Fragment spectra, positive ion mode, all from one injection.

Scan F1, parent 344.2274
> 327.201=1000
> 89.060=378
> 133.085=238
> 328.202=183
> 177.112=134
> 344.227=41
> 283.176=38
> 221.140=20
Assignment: Best structure, with high confidence: heptaethylene glycol, OCCOCCOCCOCCOCCOCCOCCO (C14H30O8, [M+NH4]+). Class: Organooxygen compounds. Estimated probability 0.93. RT = 2.4 min.
Ranked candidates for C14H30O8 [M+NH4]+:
- heptaethylene glycol, OCCOCCOCCOCCOCCOCCOCCO, p=93%
- not listed, p=7%
Peak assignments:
- m/z 89.060 C4H9O2+
- m/z 133.085 C6H13O3+
- m/z 177.112 C8H17O4+
- m/z 327.201 C14H31O8+ (NH3 lost)
- m/z 344.227 C14H34NO8+ precursor

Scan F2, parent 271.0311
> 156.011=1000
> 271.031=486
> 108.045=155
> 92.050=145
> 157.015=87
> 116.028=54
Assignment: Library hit: sulfamethizole; C9H10N4O2S2; [M+H]+; Cc1nnc(NS(=O)(=O)c2ccc(N)cc2)s1. Class: Benzene and substituted derivatives. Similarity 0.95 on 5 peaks. RT = 2.5 min.
Peak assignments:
- m/z 92.050 C6H6N+
- m/z 108.045 C6H6NO+
- m/z 116.028 C3H6N3S+
- m/z 156.011 C6H6NO2S+
- m/z 271.031 C9H11N4O2S2+ precursor

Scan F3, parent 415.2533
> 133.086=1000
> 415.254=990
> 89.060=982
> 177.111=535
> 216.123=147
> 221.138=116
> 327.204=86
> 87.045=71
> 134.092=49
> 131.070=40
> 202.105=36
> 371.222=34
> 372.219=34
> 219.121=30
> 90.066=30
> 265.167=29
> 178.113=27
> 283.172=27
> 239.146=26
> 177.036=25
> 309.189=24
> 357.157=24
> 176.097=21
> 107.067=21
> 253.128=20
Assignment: Neutral formula C18H38O10 ([M+H]+); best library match Nonaethylene glycol, SMILES O(CCOCCOCCO)CCOCCOCCOCCOCCOCCO. Compound class: Organic oxygen compounds > Organooxygen compounds. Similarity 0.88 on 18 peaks. RT = 2.7 min.
Peak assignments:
- m/z 87.045 C4H7O2+
- m/z 89.060 C4H9O2+
- m/z 131.070 C6H11O3+
- m/z 133.086 C6H13O3+
- m/z 177.111 C8H17O4+
- m/z 221.138 C10H21O5+
- m/z 309.189 C14H29O7+
- m/z 415.254 C18H39O10+ precursor

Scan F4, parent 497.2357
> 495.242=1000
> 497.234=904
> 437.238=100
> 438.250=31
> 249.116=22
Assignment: Unknown. RT = 2.7 min

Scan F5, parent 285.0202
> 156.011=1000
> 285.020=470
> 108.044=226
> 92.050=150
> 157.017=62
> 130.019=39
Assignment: Best structure, with high confidence: Sulfachloropyridazine, Nc1ccc(S(=O)(=O)Nc2ccc(Cl)nn2)cc1 (C10H9ClN4O2S, [M+H]+). Class: Benzene and substituted derivatives. Estimated probability 0.91. RT = 2.8 min.
Ranked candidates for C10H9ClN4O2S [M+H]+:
- Sulfachloropyridazine, Nc1ccc(S(=O)(=O)Nc2ccc(Cl)nn2)cc1, p=91%
- Sulfaclozine, Nc1ccc(S(=O)(=O)Nc2cncc(Cl)n2)cc1, p=4%
- not listed, p=5%
Peak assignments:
- m/z 92.050 C6H6N+
- m/z 108.044 C6H6NO+
- m/z 156.011 C6H6NO2S+
- m/z 285.020 C10H10ClN4O2S+ precursor

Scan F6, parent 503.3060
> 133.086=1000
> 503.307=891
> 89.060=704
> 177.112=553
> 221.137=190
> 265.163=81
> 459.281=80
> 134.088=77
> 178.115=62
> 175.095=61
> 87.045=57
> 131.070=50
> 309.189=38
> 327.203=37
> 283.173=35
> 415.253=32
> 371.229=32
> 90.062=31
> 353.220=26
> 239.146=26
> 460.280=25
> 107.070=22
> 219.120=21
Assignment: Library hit: undecaethylene glycol; C22H46O12; [M+H]+; OCCOCCOCCOCCOCCOCCOCCOCCOCCOCCOCCO. A positional isomer or stereoisomer could give the same spectrum. Compound class: Organic oxygen compounds > Organooxygen compounds. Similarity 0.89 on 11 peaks. RT = 2.8 min.
Peak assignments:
- m/z 87.045 C4H7O2+
- m/z 89.060 C4H9O2+
- m/z 107.070 C4H11O3+
- m/z 131.070 C6H11O3+
- m/z 133.086 C6H13O3+
- m/z 177.112 C8H17O4+
- m/z 221.137 C10H21O5+
- m/z 459.281 C20H43O11+ (C2H4O lost)
- m/z 503.307 C22H47O12+ precursor

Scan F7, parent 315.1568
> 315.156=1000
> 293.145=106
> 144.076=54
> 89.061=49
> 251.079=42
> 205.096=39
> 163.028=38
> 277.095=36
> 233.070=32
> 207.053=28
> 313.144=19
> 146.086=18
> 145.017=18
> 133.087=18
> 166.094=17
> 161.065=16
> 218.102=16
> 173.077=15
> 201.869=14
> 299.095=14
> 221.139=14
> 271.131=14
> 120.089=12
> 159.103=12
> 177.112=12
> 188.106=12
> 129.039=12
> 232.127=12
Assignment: Unassigned. RT = 3.0 min

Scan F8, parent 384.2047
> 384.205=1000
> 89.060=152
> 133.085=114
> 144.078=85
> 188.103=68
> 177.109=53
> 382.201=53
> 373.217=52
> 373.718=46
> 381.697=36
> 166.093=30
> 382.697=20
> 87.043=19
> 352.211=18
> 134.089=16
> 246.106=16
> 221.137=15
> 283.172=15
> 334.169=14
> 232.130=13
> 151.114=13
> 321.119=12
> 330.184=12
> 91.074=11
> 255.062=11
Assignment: No confident match or formula. RT = 3.2 min

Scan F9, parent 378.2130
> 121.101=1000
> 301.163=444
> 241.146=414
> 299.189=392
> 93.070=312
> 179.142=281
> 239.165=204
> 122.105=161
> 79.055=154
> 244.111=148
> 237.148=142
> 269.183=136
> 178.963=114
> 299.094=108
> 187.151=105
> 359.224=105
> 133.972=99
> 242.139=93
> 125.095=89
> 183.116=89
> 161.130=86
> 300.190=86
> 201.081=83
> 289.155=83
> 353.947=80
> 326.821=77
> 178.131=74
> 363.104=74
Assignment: Ion formula C17H32NO8+; adduct and structure open. Class: Carboxylic acids and derivatives. Estimated probability 0.99. RT = 4.6 min.
Peak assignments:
- m/z 79.055 C6H7+
- m/z 93.070 C7H9+
- m/z 121.101 C9H13+
- m/z 179.142 C12H19O+
- m/z 237.148 C14H21O3+
- m/z 239.165 C14H23O3+
- m/z 241.146 C16H19NO+•
- m/z 242.139 C12H20NO4+
- m/z 301.163 C15H25O6+ (C2H7NO2 lost)

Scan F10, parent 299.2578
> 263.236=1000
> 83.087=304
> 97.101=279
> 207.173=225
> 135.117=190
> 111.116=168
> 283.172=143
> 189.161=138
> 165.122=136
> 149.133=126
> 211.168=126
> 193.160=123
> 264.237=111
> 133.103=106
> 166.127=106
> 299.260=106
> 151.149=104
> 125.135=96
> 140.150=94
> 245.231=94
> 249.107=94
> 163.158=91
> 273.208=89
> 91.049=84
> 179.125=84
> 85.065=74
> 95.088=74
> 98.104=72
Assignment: Ion formula C18H35O3+; adduct and structure open. Estimated probability 0.94. RT = 5.1 min.
Peak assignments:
- m/z 85.065 C5H9O+
- m/z 97.101 C7H13+
- m/z 111.116 C8H15+
- m/z 135.117 C10H15+
- m/z 149.133 C11H17+
- m/z 151.149 C11H19+
- m/z 211.168 C13H23O2+ (C5H12O lost)
- m/z 263.236 C18H31O+ (2 H2O lost)
- m/z 299.260 C18H35O3+ precursor

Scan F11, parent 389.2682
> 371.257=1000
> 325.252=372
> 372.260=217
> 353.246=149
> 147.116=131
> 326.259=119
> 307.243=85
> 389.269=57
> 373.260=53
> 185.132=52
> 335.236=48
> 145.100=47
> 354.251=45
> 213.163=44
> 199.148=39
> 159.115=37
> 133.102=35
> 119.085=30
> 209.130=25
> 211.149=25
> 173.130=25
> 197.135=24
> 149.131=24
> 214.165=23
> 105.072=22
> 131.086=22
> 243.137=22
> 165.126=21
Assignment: Ion formula C24H37O4+; adduct and structure open. Class: Steroids and steroid derivatives. Estimated probability 1.00. RT = 5.1 min.
Peak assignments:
- m/z 147.116 C11H15+
- m/z 185.132 C14H17+
- m/z 213.163 C16H21+
- m/z 307.243 C23H31+ (CH6O4 lost)
- m/z 325.252 C23H33O+ (CH2O2 + H2O lost)
- m/z 326.259 C23H34O+•
- m/z 335.236 C24H31O+ (3 H2O lost)
- m/z 353.246 C24H33O2+ (2 H2O lost)
- m/z 371.257 C24H35O3+ (H2O lost)
- m/z 389.269 C24H37O4+ precursor

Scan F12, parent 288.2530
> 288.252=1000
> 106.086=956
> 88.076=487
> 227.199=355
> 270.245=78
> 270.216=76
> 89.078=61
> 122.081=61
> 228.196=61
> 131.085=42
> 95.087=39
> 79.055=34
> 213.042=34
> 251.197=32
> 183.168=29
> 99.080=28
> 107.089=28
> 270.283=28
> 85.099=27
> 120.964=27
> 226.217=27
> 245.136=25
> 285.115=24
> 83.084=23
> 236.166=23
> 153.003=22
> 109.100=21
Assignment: Formula C16H33NO3, ion [M+H]+. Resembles Lauryl diethanolamide (CCCCCCCCCCCC(=O)N(CCO)CCO) but not peak for peak; possibly an isomer. Chain isomers are possible. Compound class: Fatty Acyls. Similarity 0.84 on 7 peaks. RT = 5.2 min.
Peak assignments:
- m/z 88.076 C4H10NO+
- m/z 106.086 C4H12NO2+
- m/z 227.199 C14H27O2+ (C2H7NO lost)
- m/z 288.252 C16H34NO3+ precursor

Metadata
Source: Homo sapiens
Mass spectrometer: maXis
Study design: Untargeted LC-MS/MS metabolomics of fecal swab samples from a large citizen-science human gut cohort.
Material: feces
Extract: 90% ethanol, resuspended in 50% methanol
Clinical group: healthy
Project: AmericanGut3K dataset
Repository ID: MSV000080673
